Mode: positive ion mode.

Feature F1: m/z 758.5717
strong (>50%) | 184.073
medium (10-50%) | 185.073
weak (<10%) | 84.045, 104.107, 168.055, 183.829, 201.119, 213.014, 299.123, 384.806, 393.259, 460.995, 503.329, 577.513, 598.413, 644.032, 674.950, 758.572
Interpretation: Lipid: PC 34:2 (C42H80NO8P, [M+H]+). Elutes at 6.8 min.
Peaks:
84.045 = C4H6NO+
104.107 = C5H14NO+
184.073 = C5H15NO4P+
213.014 = C5H10O7P+
299.123 = C11H24O7P+
758.572 = C42H81NO8P+ precursor

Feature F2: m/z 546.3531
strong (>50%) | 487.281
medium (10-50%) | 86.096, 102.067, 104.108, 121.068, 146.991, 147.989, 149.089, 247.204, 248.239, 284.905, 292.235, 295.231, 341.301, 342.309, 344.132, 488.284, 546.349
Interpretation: Lipid LPC 18:0 (C26H54NO7P, [M+Na]+); chains and positions are not fixed. Elutes at 7.4 min.
Peaks:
86.096 = C5H12N+
104.108 = C5H14NO+
248.239 = C17H30N+
487.281 = C23H45NaO7P+ (loss of C3H9N)
546.349 = C26H54NNaO7P+ precursor

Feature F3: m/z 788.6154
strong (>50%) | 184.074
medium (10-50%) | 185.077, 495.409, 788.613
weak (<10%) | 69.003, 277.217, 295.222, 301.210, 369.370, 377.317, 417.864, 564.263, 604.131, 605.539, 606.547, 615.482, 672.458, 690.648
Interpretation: Lipid: PC 36:1 (C44H86NO8P, [M+H]+). Elutes at 7.9 min.
Peaks:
277.217 = C18H29O2+
369.370 = C24H49O2+
377.317 = C21H46O3P+
606.547 = C38H72NO4+ (loss of C6H15O4P)
788.613 = C44H87NO8P+ precursor

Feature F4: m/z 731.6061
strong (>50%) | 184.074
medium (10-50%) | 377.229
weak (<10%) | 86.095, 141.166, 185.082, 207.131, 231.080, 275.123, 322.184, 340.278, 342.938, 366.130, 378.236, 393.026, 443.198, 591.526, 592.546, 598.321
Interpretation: sphingomyelin; SM 36:1;O2; C41H83N2O6P; [M+H]+. Elutes at 8.1 min.

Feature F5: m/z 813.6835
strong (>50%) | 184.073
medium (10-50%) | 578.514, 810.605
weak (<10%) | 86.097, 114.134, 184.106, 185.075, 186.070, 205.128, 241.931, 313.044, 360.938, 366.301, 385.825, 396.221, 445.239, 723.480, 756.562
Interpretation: Fragments are those of a sphingomyelin. Mass fits SM 42:2;O2, C47H93N2O6P, as [M+H]+. Elutes at 8.1 min.
Peaks:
86.097 = C5H12N+
184.073 = C5H15NO4P+
366.301 = C22H40NO3+

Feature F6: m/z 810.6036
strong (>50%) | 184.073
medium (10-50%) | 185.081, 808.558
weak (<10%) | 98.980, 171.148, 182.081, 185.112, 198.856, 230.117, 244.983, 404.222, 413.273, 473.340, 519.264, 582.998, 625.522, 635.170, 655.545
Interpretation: Level 3: PC 38:4 | C46H84NO8P | [M+H]+. Elutes at 8.2 min.
Peaks:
182.081 = C9H12NO3+
184.073 = C5H15NO4P+
185.081 = C9H13O4+
244.983 = C8H6O7P+
473.340 = C26H50O5P+
625.522 = C41H69O4+ (loss of C5H16NO4P)
655.545 = C39H76O5P+ (loss of C7H9NO3)

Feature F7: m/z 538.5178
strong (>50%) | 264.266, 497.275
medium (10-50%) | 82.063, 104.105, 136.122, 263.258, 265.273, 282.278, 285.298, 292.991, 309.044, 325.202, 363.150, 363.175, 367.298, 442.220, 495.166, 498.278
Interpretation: Cer 18:1;O2/16:0, C34H67NO3, [M+H]+; ceramide by its class-specific fragments. Elutes at 8.2 min.
Peaks:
264.266 = C18H34N+
282.278 = C18H36NO+

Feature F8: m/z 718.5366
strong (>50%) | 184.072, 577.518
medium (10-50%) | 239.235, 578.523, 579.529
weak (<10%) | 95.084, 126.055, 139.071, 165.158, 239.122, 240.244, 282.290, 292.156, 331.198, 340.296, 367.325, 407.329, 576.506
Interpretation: Composition C39H77NO8P+; not identified further. Likely class: Glycerophospholipids. Elutes at 9.3 min.
Peaks:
126.055 = C6H8NO2+
184.072 = C5H15NO4P+
292.156 = C16H22NO4+
407.329 = C22H48O4P+
577.518 = C37H69O4+ (loss of C2H8NO4P)
578.523 = C33H73NO4P+ (loss of C6H4O4)

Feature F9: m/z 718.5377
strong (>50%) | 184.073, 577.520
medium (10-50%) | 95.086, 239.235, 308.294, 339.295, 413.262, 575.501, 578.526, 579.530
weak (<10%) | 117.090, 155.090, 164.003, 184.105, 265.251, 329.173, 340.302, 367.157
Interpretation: Composition C39H77NO8P+; not identified further. Likely class: Glycerophospholipids. Elutes at 9.8 min.
Peaks:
95.086 = C7H11+
117.090 = C6H13O2+
184.073 = C5H15NO4P+
239.235 = C16H31O+
265.251 = C18H33O+
308.294 = C20H38NO+
340.302 = C24H38N+
575.501 = C37H67O4+ (loss of C2H10NO4P)
577.520 = C37H69O4+ (loss of C2H8NO4P)

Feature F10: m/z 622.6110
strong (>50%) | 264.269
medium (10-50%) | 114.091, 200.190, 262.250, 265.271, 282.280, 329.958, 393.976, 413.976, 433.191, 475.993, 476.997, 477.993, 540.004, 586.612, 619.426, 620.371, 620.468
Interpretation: ceramide; Cer 18:1;O2/22:0; C40H79NO3; [M+H]+. Elutes at 10.0 min.
Peaks:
114.091 = C6H12NO+
264.269 = C18H34N+
282.280 = C18H36NO+

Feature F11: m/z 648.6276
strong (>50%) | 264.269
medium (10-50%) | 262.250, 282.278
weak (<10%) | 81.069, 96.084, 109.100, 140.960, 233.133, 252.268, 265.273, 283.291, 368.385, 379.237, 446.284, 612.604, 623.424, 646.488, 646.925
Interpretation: Level 3: Cer 18:1;O2/24:1 | C42H81NO3 | [M+H]+. Double-bond positions are not determined. Elutes at 10.1 min.
Peaks:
81.069 = C6H9+
109.100 = C8H13+
252.268 = C17H34N+
264.269 = C18H34N+
282.278 = C18H36NO+
612.604 = C42H78NO+ (loss of 2 H2O)

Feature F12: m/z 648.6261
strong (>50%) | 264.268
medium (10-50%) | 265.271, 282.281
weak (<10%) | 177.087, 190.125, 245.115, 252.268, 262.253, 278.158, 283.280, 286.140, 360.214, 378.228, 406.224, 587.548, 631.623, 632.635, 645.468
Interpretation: ceramide; Cer 18:1;O2/24:1; C42H81NO3; [M+H]+. Elutes at 10.8 min.
Peaks:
252.268 = C17H34N+
262.253 = C18H32N+
264.268 = C18H34N+
282.281 = C18H36NO+

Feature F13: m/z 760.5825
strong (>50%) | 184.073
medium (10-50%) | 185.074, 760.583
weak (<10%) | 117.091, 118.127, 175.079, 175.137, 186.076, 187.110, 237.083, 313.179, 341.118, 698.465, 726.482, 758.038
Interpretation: Fragments are those of a phosphatidylcholine. Mass fits PC 34:1, C42H82NO8P, as [M+H]+. Elutes at 10.9 min.
Peaks:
117.091 = C6H13O2+
184.073 = C5H15NO4P+
760.583 = C42H83NO8P+ precursor

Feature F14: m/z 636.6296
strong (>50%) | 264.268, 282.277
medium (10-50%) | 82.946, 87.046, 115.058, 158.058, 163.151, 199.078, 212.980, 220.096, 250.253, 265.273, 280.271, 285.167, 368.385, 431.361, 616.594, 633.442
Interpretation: ceramide; Cer 18:1;O2/23:0; C41H81NO3; [M+H]+. Elutes at 11.3 min.
Peaks:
250.253 = C17H32N+
264.268 = C18H34N+
282.277 = C18H36NO+

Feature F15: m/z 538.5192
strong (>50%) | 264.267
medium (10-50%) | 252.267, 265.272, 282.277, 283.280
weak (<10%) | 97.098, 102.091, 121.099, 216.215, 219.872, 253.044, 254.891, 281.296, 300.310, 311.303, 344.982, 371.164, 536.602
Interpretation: Lipid: Cer 18:1;O2/16:0 (C34H67NO3, [M+H]+). Elutes at 11.5 min.
Peaks:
102.091 = C5H12NO+
252.267 = C17H34N+
264.267 = C18H34N+
282.277 = C18H36NO+

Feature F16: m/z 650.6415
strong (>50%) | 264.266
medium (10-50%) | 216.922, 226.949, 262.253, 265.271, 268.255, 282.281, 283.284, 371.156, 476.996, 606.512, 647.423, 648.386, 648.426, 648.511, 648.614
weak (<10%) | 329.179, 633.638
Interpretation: ceramide; Cer 18:1;O2/24:0; C42H83NO3; [M+H]+. Elutes at 12.2 min.
Peaks:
262.253 = C18H32N+
264.266 = C18H34N+
282.281 = C18H36NO+

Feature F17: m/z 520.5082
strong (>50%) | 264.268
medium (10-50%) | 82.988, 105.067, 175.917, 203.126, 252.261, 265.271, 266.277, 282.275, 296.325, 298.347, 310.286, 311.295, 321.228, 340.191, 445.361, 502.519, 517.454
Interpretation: Cer 18:1;O2/16:0, C34H67NO3, [M+H-H2O]+; ceramide by its class-specific fragments. Double-bond positions are not determined. Elutes at 12.5 min.
Peaks:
264.268 = C18H34N+
298.347 = C20H44N+
311.295 = C20H39O2+

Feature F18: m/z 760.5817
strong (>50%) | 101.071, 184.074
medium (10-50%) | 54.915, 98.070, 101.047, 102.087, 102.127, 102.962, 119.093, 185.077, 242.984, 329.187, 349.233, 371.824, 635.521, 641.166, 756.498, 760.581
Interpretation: PC 34:1, C42H82NO8P, [M+H]+; phosphatidylcholine by its class-specific fragments. Elutes at 13.1 min.
Peaks:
102.127 = C6H16N+
184.074 = C5H15NO4P+
329.187 = C17H30O4P+
760.581 = C42H83NO8P+ precursor

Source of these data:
Organism listed for the study: Homo sapiens
Instrument: maXis
Preparation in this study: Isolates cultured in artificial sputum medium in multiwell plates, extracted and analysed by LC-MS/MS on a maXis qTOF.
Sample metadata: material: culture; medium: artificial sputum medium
Title: CF Strains ASM Media
